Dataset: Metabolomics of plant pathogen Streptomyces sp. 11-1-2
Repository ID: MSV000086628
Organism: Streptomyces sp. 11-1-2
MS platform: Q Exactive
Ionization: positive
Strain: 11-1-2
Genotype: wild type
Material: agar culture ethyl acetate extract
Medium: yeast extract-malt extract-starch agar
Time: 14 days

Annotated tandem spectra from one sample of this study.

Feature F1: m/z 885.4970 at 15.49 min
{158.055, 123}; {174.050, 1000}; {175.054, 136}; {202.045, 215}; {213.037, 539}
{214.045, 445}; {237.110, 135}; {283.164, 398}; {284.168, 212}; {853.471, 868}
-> Unknown.

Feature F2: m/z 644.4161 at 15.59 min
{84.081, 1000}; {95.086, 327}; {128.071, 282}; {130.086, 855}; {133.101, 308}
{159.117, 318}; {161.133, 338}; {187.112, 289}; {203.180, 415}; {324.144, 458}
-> The ion is C37H58NO8+.
Assigned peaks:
  84.081 C5H10N+
  95.086 C7H11+
  128.071 C6H10NO2+
  130.086 C6H12NO2+
  133.101 C10H13+
  159.117 C12H15+
  161.133 C12H17+
  187.112 C13H15O+
  203.180 C15H23+
  324.144 C16H22NO6+

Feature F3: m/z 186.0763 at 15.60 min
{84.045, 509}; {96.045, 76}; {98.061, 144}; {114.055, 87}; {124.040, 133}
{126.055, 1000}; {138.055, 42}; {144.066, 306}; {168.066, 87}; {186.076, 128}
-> The ion is C8H12NO4+.
Ranked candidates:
  CC(=O)NC1C2OCC(O2)C(O)C1O as [M+H-H2O]+ (6%)
  N-acetylglucosamine, CC(=O)NC1C(O)OC(CO)C(O)C1O as [M+H-2H2O]+ (5%)
  CC(=O)NC1=CC(O)C(CO)OC1O as [M+H-H2O]+ (3%)
  other (86%)
Assigned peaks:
  84.045 C4H6NO+ (C4H6O3 lost)
  96.045 C5H6NO+ (C3H6O3 lost)
  98.061 C5H8NO+ (C3H4O3 lost)
  114.055 C5H8NO2+ (C3H4O2 lost)
  124.040 C6H6NO2+ (C2H6O2 lost)
  126.055 C6H8NO2+ (C2H4O2 lost)
  138.055 C7H8NO2+ (CH4O2 lost)
  144.066 C6H10NO3+ (C2H2O lost)
  168.066 C8H10NO3+ (H2O lost)
  186.076 C8H12NO4+ precursor

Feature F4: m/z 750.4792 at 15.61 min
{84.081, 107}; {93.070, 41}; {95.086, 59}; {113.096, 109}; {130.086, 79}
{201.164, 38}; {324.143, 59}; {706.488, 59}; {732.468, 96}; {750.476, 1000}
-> Level 4: C41H67NO11 | [M+H]+.
Assigned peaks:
  84.081 C5H10N+
  93.070 C7H9+
  95.086 C7H11+
  113.096 C7H13O+
  130.086 C6H12NO2+
  201.164 C15H21+
  706.488 C40H68NO9+ (CO2 lost)
  732.468 C41H66NO10+ (H2O lost)
  750.476 C41H68NO11+ precursor

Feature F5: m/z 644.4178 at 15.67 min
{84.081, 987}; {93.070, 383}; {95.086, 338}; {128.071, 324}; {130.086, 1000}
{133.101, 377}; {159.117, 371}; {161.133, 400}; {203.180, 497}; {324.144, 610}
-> The ion is C37H58NO8+.
Assigned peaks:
  84.081 C5H10N+
  93.070 C7H9+
  95.086 C7H11+
  128.071 C6H10NO2+
  130.086 C6H12NO2+
  133.101 C10H13+
  159.117 C12H15+
  161.133 C12H17+
  203.180 C15H23+
  324.144 C16H22NO6+

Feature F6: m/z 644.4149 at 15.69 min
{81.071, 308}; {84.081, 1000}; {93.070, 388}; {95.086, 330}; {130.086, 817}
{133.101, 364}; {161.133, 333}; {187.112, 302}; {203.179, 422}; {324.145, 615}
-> The ion is C37H58NO8+.
Assigned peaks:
  81.071 C6H9+
  84.081 C5H10N+
  93.070 C7H9+
  95.086 C7H11+
  130.086 C6H12NO2+
  133.101 C10H13+
  161.133 C12H17+
  187.112 C13H15O+
  203.179 C15H23+
  324.145 C16H22NO6+

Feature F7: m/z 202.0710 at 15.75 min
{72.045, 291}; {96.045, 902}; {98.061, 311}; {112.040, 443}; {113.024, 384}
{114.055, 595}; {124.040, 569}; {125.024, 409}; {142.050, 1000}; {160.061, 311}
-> The ion is C8H12NO5+.
Assigned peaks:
  72.045 C3H6NO+ (C5H6O4 lost)
  96.045 C5H6NO+ (C3H6O4 lost)
  98.061 C5H8NO+ (C3H4O4 lost)
  112.040 C5H6NO2+ (C3H6O3 lost)
  113.024 C5H5O3+ (C3H7NO2 lost)
  114.055 C5H8NO2+ (C3H4O3 lost)
  124.040 C6H6NO2+ (C2H6O3 lost)
  125.024 C6H5O3+ (C2H7NO2 lost)
  142.050 C6H8NO3+ (C2H4O2 lost)
  160.061 C6H10NO4+ (C2H2O lost)

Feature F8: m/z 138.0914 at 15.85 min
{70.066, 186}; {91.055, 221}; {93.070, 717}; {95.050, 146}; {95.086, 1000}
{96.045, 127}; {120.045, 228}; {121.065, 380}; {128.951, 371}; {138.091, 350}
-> The ion is C8H12NO+.
Assigned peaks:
  70.066 C4H8N+ (C4H4O lost)
  91.055 C7H7+ (CH5NO lost)
  93.070 C7H9+ (CH3NO lost)
  95.050 C6H7O+ (C2H5N lost)
  95.086 C7H11+ (HNCO lost)
  96.045 C5H6NO+ (C3H6 lost)
  121.065 C8H9O+ (NH3 lost)
  138.091 C8H12NO+ precursor

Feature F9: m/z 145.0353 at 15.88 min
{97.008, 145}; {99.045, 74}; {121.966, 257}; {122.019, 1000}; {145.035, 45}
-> No annotation.

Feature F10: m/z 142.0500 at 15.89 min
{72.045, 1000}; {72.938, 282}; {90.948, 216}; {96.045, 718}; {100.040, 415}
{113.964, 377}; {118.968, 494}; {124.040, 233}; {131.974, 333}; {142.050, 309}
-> The ion is C6H8NO3+.
Assigned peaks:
  72.045 C3H6NO+ (C3H2O2 lost)
  96.045 C5H6NO+ (CH2O2 lost)
  100.040 C4H6NO2+ (C2H2O lost)
  124.040 C6H6NO2+ (H2O lost)
  142.050 C6H8NO3+ precursor

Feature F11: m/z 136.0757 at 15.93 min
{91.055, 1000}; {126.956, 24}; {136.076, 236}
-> The ion is C8H10NO+.
Assigned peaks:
  91.055 C7H7+ (CH3NO lost)
  136.076 C8H10NO+ precursor

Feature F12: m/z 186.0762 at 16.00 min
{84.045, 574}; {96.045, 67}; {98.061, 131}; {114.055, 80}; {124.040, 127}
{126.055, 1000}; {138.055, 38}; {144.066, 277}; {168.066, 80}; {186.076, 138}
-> The ion is C8H12NO4+.
Ranked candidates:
  CC(=O)NC1C2OCC(O2)C(O)C1O as [M+H-H2O]+ (6%)
  N-acetylglucosamine, CC(=O)NC1C(O)OC(CO)C(O)C1O as [M+H-2H2O]+ (5%)
  CC(=O)NC1=CC(O)C(CO)OC1O as [M+H-H2O]+ (3%)
  other (86%)
Assigned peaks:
  84.045 C4H6NO+ (C4H6O3 lost)
  96.045 C5H6NO+ (C3H6O3 lost)
  98.061 C5H8NO+ (C3H4O3 lost)
  114.055 C5H8NO2+ (C3H4O2 lost)
  124.040 C6H6NO2+ (C2H6O2 lost)
  126.055 C6H8NO2+ (C2H4O2 lost)
  144.066 C6H10NO3+ (C2H2O lost)
  168.066 C8H10NO3+ (H2O lost)
  186.076 C8H12NO4+ precursor

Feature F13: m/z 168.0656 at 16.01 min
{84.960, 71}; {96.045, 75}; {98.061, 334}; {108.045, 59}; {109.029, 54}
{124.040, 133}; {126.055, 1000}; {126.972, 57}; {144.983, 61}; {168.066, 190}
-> The ion is C8H10NO3+.
Assigned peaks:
  96.045 C5H6NO+ (C3H4O2 lost)
  98.061 C5H8NO+ (C3H2O2 lost)
  108.045 C6H6NO+ (C2H4O2 lost)
  109.029 C6H5O2+ (C2H5NO lost)
  124.040 C6H6NO2+ (C2H4O lost)
  126.055 C6H8NO2+ (C2H2O lost)
  168.066 C8H10NO3+ precursor
